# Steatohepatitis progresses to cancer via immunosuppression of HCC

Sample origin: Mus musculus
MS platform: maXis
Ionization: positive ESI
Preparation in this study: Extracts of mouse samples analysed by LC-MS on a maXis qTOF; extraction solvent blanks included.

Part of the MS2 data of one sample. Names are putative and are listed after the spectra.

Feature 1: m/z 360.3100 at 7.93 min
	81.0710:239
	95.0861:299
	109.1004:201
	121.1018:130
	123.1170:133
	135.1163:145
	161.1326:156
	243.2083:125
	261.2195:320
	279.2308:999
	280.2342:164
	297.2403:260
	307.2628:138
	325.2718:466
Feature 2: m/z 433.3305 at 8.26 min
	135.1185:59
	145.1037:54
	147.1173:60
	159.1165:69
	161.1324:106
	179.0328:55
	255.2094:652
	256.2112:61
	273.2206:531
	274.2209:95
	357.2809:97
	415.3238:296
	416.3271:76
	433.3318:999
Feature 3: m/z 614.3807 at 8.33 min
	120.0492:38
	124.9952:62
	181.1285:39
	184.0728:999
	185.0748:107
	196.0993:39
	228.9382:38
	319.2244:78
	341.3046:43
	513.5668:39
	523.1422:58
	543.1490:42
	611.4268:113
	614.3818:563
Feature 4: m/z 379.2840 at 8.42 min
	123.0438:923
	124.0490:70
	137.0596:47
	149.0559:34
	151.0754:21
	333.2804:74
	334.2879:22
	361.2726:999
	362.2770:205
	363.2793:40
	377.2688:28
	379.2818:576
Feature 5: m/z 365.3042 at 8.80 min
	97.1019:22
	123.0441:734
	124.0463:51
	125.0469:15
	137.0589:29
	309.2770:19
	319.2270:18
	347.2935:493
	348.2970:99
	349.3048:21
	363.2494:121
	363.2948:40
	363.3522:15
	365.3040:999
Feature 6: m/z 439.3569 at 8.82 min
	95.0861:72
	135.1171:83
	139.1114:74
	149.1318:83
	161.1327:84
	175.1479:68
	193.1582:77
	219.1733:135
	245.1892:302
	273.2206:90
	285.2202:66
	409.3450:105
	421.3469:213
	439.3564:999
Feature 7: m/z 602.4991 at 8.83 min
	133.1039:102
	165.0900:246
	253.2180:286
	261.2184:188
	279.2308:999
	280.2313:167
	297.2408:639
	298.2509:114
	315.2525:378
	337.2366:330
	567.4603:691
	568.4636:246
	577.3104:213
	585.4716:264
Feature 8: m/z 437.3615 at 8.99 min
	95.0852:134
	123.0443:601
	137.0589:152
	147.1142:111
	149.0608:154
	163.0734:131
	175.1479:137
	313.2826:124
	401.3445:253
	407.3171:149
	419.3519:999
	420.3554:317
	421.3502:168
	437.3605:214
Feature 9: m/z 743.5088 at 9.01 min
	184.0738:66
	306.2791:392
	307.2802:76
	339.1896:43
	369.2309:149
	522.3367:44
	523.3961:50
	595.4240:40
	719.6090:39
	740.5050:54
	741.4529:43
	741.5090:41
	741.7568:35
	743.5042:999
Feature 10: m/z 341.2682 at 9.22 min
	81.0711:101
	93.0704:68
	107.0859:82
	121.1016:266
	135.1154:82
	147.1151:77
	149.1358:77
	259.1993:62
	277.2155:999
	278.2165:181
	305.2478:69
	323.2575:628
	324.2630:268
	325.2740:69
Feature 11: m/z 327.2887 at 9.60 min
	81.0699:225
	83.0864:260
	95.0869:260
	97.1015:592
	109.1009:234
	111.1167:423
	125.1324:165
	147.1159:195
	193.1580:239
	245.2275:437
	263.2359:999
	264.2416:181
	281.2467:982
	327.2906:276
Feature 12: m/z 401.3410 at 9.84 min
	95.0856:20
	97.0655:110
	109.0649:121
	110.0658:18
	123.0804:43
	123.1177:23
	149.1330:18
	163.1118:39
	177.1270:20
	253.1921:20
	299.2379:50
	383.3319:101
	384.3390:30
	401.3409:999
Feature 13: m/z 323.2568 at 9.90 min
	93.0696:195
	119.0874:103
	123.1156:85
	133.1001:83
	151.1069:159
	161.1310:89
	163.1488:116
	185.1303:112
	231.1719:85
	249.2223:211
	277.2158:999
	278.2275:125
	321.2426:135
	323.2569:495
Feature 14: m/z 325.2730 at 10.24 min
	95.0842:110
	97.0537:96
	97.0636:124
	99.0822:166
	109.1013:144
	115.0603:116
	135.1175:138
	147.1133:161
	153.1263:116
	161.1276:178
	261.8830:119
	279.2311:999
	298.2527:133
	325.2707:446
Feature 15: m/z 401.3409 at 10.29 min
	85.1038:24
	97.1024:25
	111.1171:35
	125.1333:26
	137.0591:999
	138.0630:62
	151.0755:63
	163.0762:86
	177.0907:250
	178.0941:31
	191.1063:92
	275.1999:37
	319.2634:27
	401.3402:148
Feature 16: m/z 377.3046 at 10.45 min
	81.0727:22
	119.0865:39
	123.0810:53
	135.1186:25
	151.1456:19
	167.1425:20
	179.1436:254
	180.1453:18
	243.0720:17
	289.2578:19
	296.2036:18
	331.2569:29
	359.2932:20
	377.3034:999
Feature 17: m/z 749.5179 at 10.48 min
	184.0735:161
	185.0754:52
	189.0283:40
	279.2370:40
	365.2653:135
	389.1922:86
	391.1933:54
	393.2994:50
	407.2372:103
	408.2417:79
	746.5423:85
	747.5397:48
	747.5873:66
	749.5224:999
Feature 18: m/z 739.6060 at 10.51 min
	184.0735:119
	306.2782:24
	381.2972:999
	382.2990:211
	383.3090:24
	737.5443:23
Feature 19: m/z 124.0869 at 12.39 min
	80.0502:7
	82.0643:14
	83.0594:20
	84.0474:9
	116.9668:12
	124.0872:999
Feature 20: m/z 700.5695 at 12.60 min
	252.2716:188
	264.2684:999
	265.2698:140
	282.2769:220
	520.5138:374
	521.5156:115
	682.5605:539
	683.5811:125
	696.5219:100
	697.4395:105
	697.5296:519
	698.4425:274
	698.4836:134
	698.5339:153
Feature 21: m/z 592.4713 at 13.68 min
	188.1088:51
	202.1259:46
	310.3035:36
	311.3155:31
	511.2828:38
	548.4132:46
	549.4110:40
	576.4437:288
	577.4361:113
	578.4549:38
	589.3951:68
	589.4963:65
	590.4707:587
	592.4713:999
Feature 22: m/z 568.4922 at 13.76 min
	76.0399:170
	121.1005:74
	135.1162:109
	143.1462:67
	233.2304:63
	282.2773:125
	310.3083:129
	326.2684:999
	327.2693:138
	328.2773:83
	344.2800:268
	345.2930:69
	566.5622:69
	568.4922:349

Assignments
1 (360.3100): Ion C20H42NO4+, likely [M+NH4]+ of C20H38O4; structure open. Likely class: Fatty Acyls.
Peaks: 325.2718 = C20H37O3+ (H2O + NH3 lost) | 307.2628 = C20H35O2+ (2 H2O + NH3 lost) | 279.2308 = C18H31O2+ (C2H11NO2 lost) | 161.1326 = C12H17+ (C8H25NO4 lost) | 135.1163 = C10H15+ | 123.1170 = C9H15+ | 121.1018 = C9H13+ | 109.1004 = C8H13+ | 95.0861 = C7H11+
2 (433.3305): Ion C27H45O4+, likely [M+H]+ of C27H44O4; structure open.
Peaks: 433.3318 = C27H45O4+ precursor | 273.2206 = C19H29O+ (C8H16O3 lost) | 255.2094 = C19H27+ (C8H18O4 lost) | 179.0328 = C9H7O4+ | 161.1324 = C12H17+ | 159.1165 = C12H15+ | 147.1173 = C11H15+
3 (614.3807): [M+H]+ of PC 24:4, C32H56NO8P (rule-based lipid annotation). Sum composition; the individual chains are not resolved.
Peaks: 614.3818 = C32H57NO8P+ precursor | 341.3046 = C21H41O3+ | 184.0728 = C5H15NO4P+
4 (379.2840): Ion C23H39O4+, likely [M+H]+ of C23H38O4; structure open.
Peaks: 379.2818 = C23H39O4+ precursor | 361.2726 = C23H37O3+ (H2O lost) | 137.0596 = C8H9O2+ | 123.0438 = C7H7O2+
Chance of each structure for C23H38O4 [M+H]+: 17-(3,5-dihydroxyphenyl)heptadecanoic acid, O=C(O)CCCCCCCCCCCCCCCCc1cc(O)cc(O)c1 (in silico): 10% | not listed: 90%
5 (365.3042): Ion C23H41O3+, likely [M+H]+ of C23H40O3; structure open.
Peaks: 365.3040 = C23H41O3+ precursor | 347.2935 = C23H39O2+ (H2O lost) | 137.0589 = C8H9O2+ | 123.0441 = C7H7O2+
Chance of each structure for C23H40O3 [M+H]+: 5-[(2R)-2-hydroxyheptadecyl]benzene-1,3-diol, CCCCCCCCCCCCCCCC(O)Cc1cc(O)cc(O)c1: 4% | Hansfordiol A, CC(O)CCCCCCCCCCCCCCCc1cc(O)cc(O)c1: 3% | Hansfordiol C, CCC(O)CCCCCCCCCCCCCCc1cc(O)cc(O)c1: 3% | not listed: 90%
6 (439.3569): Composition C30H47O2+; not identified further. Confidence 1.00.
Peaks: 439.3564 = C30H47O2+ precursor | 421.3469 = C30H45O+ (H2O lost) | 409.3450 = C29H45O+ (CH2O lost) | 285.2202 = C20H29O+ (C10H18O lost) | 273.2206 = C19H29O+ (C11H18O lost) | 245.1892 = C17H25O+ (C13H22O lost) | 219.1733 = C15H23O+ | 193.1582 = C13H21O+ | 175.1479 = C13H19+ | 161.1327 = C12H17+ | 149.1318 = C11H17+ | 139.1114 = C9H15O+ | 135.1171 = C10H15+ | 95.0861 = C7H11+
7 (602.4991): Ion C34H68NO7+, likely [M+NH4]+ of C34H64O7; structure open.
Peaks: 585.4716 = C34H65O7+ (NH3 lost) | 567.4603 = C34H63O6+ (H2O + NH3 lost) | 315.2525 = C18H35O4+ | 297.2408 = C18H33O3+ | 279.2308 = C18H31O2+ | 165.0900 = C10H13O2+
8 (437.3615): Composition C27H49O4+; not identified further. Confidence 0.96.
Peaks: 437.3605 = C27H49O4+ precursor | 419.3519 = C27H47O3+ (H2O lost) | 175.1479 = C13H19+ | 137.0589 = C8H9O2+ | 123.0443 = C7H7O2+ | 95.0852 = C7H11+
9 (743.5088): Not annotated.
10 (341.2682): Ion C20H37O4+, likely [M+H]+ of C20H36O4; structure open.
Peaks: 323.2575 = C20H35O3+ (H2O lost) | 305.2478 = C20H33O2+ (2 H2O lost) | 277.2155 = C18H29O2+ (C2H8O2 lost) | 121.1016 = C9H13+ | 107.0859 = C8H11+ | 93.0704 = C7H9+
11 (327.2887): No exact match. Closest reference: FA 18:1 ethyl ester ([M+H]+ 311.2945), shifted by +15.9949 (+O). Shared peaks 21, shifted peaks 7. Ion C20H39O3+, neutral C20H38O3. The formula is firmer than the structure.
Peaks: 327.2906 = C20H39O3+ precursor | 281.2467 = C18H33O2+ (C2H6O lost) | 263.2359 = C18H31O+ (C2H8O2 lost) | 125.1324 = C9H17+ | 111.1167 = C8H15+ | 109.1009 = C8H13+ | 97.1015 = C7H13+ | 81.0699 = C6H9+
12 (401.3410): Composition C27H45O2+; not identified further. Likely class: Steroids and steroid derivatives.
Peaks: 401.3409 = C27H45O2+ precursor | 384.3390 = C27H44O+• | 383.3319 = C27H43O+ (H2O lost) | 299.2379 = C21H31O+ (C6H14O lost) | 177.1270 = C12H17O+ | 163.1118 = C11H15O+ | 149.1330 = C11H17+ | 123.0804 = C8H11O+ | 109.0649 = C7H9O+ | 97.0655 = C6H9O+ | 95.0856 = C7H11+
Chance of each structure for C27H44O2 [M+H]+: 7-alpha-hydroxy-4-cholesten-3-one, CC(C)CCCC(C)C1CCC2C3C(O)CC4=CC(=O)CCC4(C)C3CCC12C: 10% | alfacalcidol, C=C1C(=CC=C2CCCC3(C)C2CCC3C(C)CCCC(C)C)CC(O)CC1O: 10% | CC(C)CCCC(C)C1(O)CCC2C3CCC4=CC(=O)CCC4(C)C3CCC21C: 8% | CC(C)CC(O)CC(C)C1CCC2C3CCC4=CC(=O)CCC4(C)C3CCC12C: 7% | not listed: 65%
13 (323.2568): Composition C20H35O3+; not identified further.
Peaks: 323.2569 = C20H35O3+ precursor | 277.2158 = C18H29O2+ (C2H6O lost) | 133.1001 = C10H13+ (C10H22O3 lost) | 93.0696 = C7H9+
14 (325.2730): Composition C20H37O3+; not identified further.
Peaks: 325.2707 = C20H37O3+ precursor | 279.2311 = C18H31O2+ (C2H6O lost) | 153.1263 = C10H17O+ (C10H20O2 lost) | 135.1175 = C10H15+ (C10H22O3 lost) | 109.1013 = C8H13+
15 (401.3409): Composition C27H45O2+; not identified further. Likely class: Prenol lipids.
Peaks: 401.3402 = C27H45O2+ precursor | 191.1063 = C12H15O2+ | 177.0907 = C11H13O2+ | 151.0755 = C9H11O2+ | 137.0591 = C8H9O2+
Chance of each structure for C27H44O2 [M+H]+: CC(=CCCC1(C)CCc2cc(O)cc(C)c2O1)CCCC(C)CCCC(C)C: 30% | not listed: 70%
16 (377.3046): Composition C24H41O3+; not identified further.
Peaks: 377.3034 = C24H41O3+ precursor | 359.2932 = C24H39O2+ (H2O lost) | 179.1436 = C12H19O+ (C12H22O2 lost) | 167.1425 = C11H19O+ | 123.0810 = C8H11O+
17 (749.5179): No annotation.
18 (739.6060): Composition C42H84NaO8+; not identified further.
Peaks: 381.2972 = C21H42NaO4+ | 184.0735 = C9H12O4+•
19 (124.0869): Composition C6H10N3+; not identified further. Confidence 0.99.
Peaks: 124.0872 = C6H10N3+ precursor | 83.0594 = C4H7N2+ (C2H3N lost) | 82.0643 = C5H8N+ (CH2N2 lost) | 80.0502 = C5H6N+ (CH4N2 lost)
20 (700.5695): [M+H]+ of HexCer 18:1;O2/16:0, C40H77NO8 (rule-based lipid annotation). Double-bond positions are not determined.
Peaks: 682.5605 = C40H76NO7+ (H2O lost) | 264.2684 = C18H34N+
21 (592.4713): Unassigned.
22 (568.4922): Composition C34H66NO5+; not identified further. Confidence 0.91.
Peaks: 568.4922 = C34H66NO5+ precursor | 344.2800 = C19H38NO4+ | 326.2684 = C19H36NO3+ | 282.2773 = C18H36NO+ | 135.1162 = C10H15+ | 121.1005 = C9H13+ | 76.0399 = C2H6NO2+
Chance of each structure for C34H65NO5 [M+H]+: CC(C)CCCCCCCCCCCC(=O)OC(CCCCCCCCCCCC(C)C)CC(=O)NCC(=O)O: 10% | not listed: 90%
